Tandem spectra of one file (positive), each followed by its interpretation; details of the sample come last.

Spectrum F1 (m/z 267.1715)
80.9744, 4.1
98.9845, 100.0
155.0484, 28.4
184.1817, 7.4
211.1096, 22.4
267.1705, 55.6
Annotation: Best structure, with high confidence: Tributyl phosphate, CCCCOP(=O)(OCCCC)OCCCC (C12H27O4P, [M+H]+). Class: Organic phosphoric acids and derivatives. RT = 66 s.
Chance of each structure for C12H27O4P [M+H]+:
Tributyl phosphate, CCCCOP(=O)(OCCCC)OCCCC 0.92
not listed 0.08
Peak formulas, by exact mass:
80.9744 = H2O3P+
98.9845 = H4O4P+
211.1096 = C8H20O4P+
267.1705 = precursor

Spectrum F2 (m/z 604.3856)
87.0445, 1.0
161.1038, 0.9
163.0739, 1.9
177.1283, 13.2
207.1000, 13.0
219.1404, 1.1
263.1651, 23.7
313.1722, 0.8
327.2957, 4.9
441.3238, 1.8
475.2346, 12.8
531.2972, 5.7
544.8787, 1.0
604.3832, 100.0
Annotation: Cc1cc(CCC(=O)OCCOCCOCCOC(=O)CCc2cc(C)c(O)c(C(C)(C)C)c2)cc(C(C)(C)C)c1O or a close isomer (C34H50O8, [M+NH4]+). Class: Benzene and substituted derivatives. RT = 77 s.
Chance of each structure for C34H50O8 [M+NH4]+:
Cc1cc(CCC(=O)OCCOCCOCCOC(=O)CCc2cc(C)c(O)c(C(C)(C)C)c2)cc(C(C)(C)C)c1O 0.40
Cc1cc(O)c(C(C)(C)C)cc1CCC(=O)OCCOCCOCCOC(=O)CCc1cc(C(C)(C)C)c(O)cc1C 0.05
not listed 0.55
Peak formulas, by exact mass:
87.0445 = C4H7O2+
177.1283 = C12H17O+
263.1651 = C16H23O3+
475.2346 = C26H35O8+
531.2972 = C30H43O8+
604.3832 = precursor

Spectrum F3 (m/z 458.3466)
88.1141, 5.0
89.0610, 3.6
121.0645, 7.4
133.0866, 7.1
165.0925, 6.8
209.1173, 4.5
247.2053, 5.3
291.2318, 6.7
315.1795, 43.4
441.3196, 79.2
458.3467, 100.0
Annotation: Composition C25H48NO6+; not identified further. Class: Benzene and substituted derivatives. RT = 92 s.
Peak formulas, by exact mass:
121.0645 = C8H9O+
209.1173 = C12H17O3+
247.2053 = C17H27O+
315.1795 = C16H27O6+
441.3196 = C25H45O6+
458.3467 = precursor

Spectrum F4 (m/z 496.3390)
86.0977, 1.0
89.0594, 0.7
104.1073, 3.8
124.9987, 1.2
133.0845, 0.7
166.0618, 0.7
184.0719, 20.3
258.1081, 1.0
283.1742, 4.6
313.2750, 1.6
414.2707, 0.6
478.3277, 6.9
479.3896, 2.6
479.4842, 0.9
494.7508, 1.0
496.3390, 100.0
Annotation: lysophosphatidylcholine; LPC 16:0; C24H50NO7P; [M+H]+. RT = 93 s.
Peak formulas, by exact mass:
104.1073 = C5H14NO+
184.0719 = C9H12O4+•
313.2750 = C19H37O3+
478.3277 = C24H49NO6P+
496.3390 = precursor

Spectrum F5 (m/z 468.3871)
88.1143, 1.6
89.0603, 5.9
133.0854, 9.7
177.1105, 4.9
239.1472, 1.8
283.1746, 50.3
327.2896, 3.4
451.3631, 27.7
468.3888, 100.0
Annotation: C24H54NO7+; most likely C24H50O7 as [M+NH4]+. No structure assigned. Class: Organooxygen compounds. RT = 108 s.
Chance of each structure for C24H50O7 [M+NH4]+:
Hexaethylene glycol monododecyl ether, CCCCCCCCCCCCOCCOCCOCCOCCOCCOCCO 0.45
CCCCCCCCCCC(C)OCCOCCOCCOCCOCCOCCO (in silico) 0.04
CCCCCCCC(CCCC)OCCOCCOCCOCCOCCOCCO 0.03
not listed 0.48
Peak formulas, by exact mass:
283.1746 = C12H27O7+
451.3631 = C24H51O7+
468.3888 = precursor

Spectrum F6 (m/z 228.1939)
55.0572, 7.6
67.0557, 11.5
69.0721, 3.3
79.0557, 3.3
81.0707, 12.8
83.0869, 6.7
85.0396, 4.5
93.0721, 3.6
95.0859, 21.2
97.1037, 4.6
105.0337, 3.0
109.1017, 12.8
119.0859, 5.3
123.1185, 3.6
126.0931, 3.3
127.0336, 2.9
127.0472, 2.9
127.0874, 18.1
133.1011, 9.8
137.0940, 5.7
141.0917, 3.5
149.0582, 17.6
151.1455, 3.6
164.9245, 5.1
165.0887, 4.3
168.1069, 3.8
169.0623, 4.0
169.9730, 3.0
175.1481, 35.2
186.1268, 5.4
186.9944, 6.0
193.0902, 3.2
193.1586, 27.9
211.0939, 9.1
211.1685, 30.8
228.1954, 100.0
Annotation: Composition C13H26NO2+; not identified further. Class: Fatty Acyls. RT = 126 s.
Peak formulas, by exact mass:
81.0707 = C6H9+
95.0859 = C7H11+
109.1017 = C8H13+
119.0859 = C9H11+
133.1011 = C10H13+
141.0917 = C8H13O2+
175.1481 = C13H19+
193.1586 = C13H21O+
211.1685 = C13H23O2+
228.1954 = precursor

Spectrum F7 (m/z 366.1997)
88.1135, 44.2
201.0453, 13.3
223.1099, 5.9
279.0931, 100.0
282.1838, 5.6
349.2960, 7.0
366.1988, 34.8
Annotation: Not annotated. RT = 137 s

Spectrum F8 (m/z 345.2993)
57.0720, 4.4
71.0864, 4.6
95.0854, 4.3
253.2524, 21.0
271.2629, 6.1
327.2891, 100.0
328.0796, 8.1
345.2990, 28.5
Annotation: Composition C20H41O4+; not identified further. Class: Glycerolipids. RT = 186 s.
Peak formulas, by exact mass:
71.0864 = C5H11+
95.0854 = C7H11+
253.2524 = C17H33O+
271.2629 = C17H35O2+
327.2891 = C20H39O3+
345.2990 = precursor

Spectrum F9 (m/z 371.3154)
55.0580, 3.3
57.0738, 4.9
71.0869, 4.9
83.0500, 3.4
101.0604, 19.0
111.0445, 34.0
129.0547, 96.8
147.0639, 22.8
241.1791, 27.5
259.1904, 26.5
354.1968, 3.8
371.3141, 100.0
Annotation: C22H42O4, seen as [M+H]+. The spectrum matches Di(2-ethylhexyl) adipate, CCCCC(CC)COC(=O)CCCCC(=O)OCC(CC)CCCC (MSI level 2). A positional isomer or stereoisomer could give the same spectrum. (Fatty Acyls). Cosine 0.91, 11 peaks. RT = 201 s.
Peak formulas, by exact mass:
83.0500 = C5H7O+
101.0604 = C5H9O2+
111.0445 = C6H7O2+
129.0547 = C6H9O3+
241.1791 = C14H25O3+
259.1904 = C14H27O4+
371.3141 = precursor

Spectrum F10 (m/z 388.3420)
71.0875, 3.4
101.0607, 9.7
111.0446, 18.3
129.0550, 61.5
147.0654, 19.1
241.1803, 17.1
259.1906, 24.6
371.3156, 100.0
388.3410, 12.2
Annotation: Composition C22H46NO4+; not identified further. Class: Fatty Acyls. RT = 201 s.
Peak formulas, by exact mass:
101.0607 = C5H9O2+
111.0446 = C6H7O2+
129.0550 = C6H9O3+
147.0654 = C6H11O4+
259.1906 = C14H27O4+
371.3156 = C22H43O4+
388.3410 = precursor

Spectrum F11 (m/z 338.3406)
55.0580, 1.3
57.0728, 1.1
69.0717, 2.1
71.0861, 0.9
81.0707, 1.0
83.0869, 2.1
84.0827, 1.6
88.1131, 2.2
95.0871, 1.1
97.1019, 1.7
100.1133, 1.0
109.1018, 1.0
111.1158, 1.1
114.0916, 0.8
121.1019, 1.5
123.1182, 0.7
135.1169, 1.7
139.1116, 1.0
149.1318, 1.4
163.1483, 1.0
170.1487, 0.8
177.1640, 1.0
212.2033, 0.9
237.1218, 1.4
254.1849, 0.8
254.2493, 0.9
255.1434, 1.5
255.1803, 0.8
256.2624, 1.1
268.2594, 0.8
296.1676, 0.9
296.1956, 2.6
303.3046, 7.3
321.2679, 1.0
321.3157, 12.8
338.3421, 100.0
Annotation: Composition C22H44NO+; not identified further. RT = 224 s.
Peak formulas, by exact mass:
71.0861 = C5H11+
81.0707 = C6H9+
97.1019 = C7H13+
109.1018 = C8H13+
111.1158 = C8H15+
114.0916 = C6H12NO+
121.1019 = C9H13+
135.1169 = C10H15+
139.1116 = C9H15O+
149.1318 = C11H17+
163.1483 = C12H19+
177.1640 = C13H21+
254.2493 = C16H32NO+
256.2624 = C16H34NO+
303.3046 = C22H39+
321.3157 = C22H41O+
338.3421 = precursor

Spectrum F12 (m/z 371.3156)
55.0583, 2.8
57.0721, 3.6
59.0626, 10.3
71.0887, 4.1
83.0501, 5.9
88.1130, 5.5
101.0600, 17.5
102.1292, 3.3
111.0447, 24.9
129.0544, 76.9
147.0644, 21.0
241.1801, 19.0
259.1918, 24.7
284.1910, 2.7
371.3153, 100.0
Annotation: [M+H]+ of C22H42O4. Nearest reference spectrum Di(2-ethylhexyl) adipate, C(CCC(=O)OCC(CC)CCCC)CC(=O)OCC(CC)CCCC; the fit is partial, so an isomer is as likely. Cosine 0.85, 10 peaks. RT = 231 s.
Peak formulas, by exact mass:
83.0501 = C5H7O+
101.0600 = C5H9O2+
111.0447 = C6H7O2+
129.0544 = C6H9O3+
147.0644 = C6H11O4+
241.1801 = C14H25O3+
259.1918 = C14H27O4+
371.3153 = precursor

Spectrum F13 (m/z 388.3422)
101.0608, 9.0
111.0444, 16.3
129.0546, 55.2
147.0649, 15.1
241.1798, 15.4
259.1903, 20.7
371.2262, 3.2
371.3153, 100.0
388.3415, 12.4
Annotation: Composition C22H46NO4+; not identified further. RT = 237 s.
Peak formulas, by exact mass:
111.0444 = C6H7O2+
129.0546 = C6H9O3+
147.0649 = C6H11O4+
259.1903 = C14H27O4+
371.3153 = C22H43O4+
388.3415 = precursor

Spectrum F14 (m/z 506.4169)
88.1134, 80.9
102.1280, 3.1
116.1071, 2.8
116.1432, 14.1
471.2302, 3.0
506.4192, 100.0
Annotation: Unknown. RT = 292 s

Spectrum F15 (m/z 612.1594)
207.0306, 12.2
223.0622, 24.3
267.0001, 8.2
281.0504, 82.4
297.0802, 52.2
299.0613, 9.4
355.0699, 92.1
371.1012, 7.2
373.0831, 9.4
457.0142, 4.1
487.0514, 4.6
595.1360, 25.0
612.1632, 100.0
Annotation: Not annotated. RT = 319 s

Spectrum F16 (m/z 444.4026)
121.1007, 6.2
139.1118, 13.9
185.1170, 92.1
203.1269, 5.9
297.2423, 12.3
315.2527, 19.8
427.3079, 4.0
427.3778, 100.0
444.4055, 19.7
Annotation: C26H54NO4+; most likely C26H50O4 as [M+NH4]+. No structure assigned. RT = 329 s.
Chance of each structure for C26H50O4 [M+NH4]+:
Dioctyl sebacate, CCCCCCCCOC(=O)CCCCCCCCC(=O)OCCCCCCCC 0.30
bis (2ethylhexyl) sebacate, CCCCC(CC)COC(=O)CCCCCCCCC(=O)OCC(CC)CCCC 0.09
bis(6-methylheptyl) decanedioate, CC(C)CCCCCOC(=O)CCCCCCCCC(=O)OCCCCCC(C)C 0.07
not listed 0.54
Peak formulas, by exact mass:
121.1007 = C9H13+
139.1118 = C9H15O+
185.1170 = C10H17O3+
203.1269 = C10H19O4+
315.2527 = C18H35O4+
427.3778 = C26H51O4+
444.4055 = precursor

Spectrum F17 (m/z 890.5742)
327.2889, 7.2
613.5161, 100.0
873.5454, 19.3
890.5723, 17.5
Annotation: C46H85NO13P+; most likely C46H81O13P as [M+NH4]+. No structure assigned. RT = 340 s.
Peak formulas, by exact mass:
327.2889 = C20H39O3+
613.5161 = C40H69O4+
873.5454 = C46H82O13P+
890.5723 = precursor

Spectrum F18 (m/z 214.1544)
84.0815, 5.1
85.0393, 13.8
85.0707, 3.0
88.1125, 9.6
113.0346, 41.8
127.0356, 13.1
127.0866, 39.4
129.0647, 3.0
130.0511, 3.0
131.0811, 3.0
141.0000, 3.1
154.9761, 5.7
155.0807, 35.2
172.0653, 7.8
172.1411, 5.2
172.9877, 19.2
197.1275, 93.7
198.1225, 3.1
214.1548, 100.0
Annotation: Best ion formula, uncertain: C10H20N3O2+. RT = 378 s.
Peak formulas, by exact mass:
84.0815 = C5H10N+
85.0393 = C3H5N2O+
88.1125 = C5H14N+
113.0346 = C4H5N2O2+
127.0866 = C6H11N2O+
155.0807 = C7H11N2O2+
197.1275 = C10H17N2O2+
214.1548 = precursor

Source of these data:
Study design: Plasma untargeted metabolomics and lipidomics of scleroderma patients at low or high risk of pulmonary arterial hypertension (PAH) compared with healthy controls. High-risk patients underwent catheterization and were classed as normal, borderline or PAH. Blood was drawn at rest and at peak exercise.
Material: lipid standards
Run type: standard
Method: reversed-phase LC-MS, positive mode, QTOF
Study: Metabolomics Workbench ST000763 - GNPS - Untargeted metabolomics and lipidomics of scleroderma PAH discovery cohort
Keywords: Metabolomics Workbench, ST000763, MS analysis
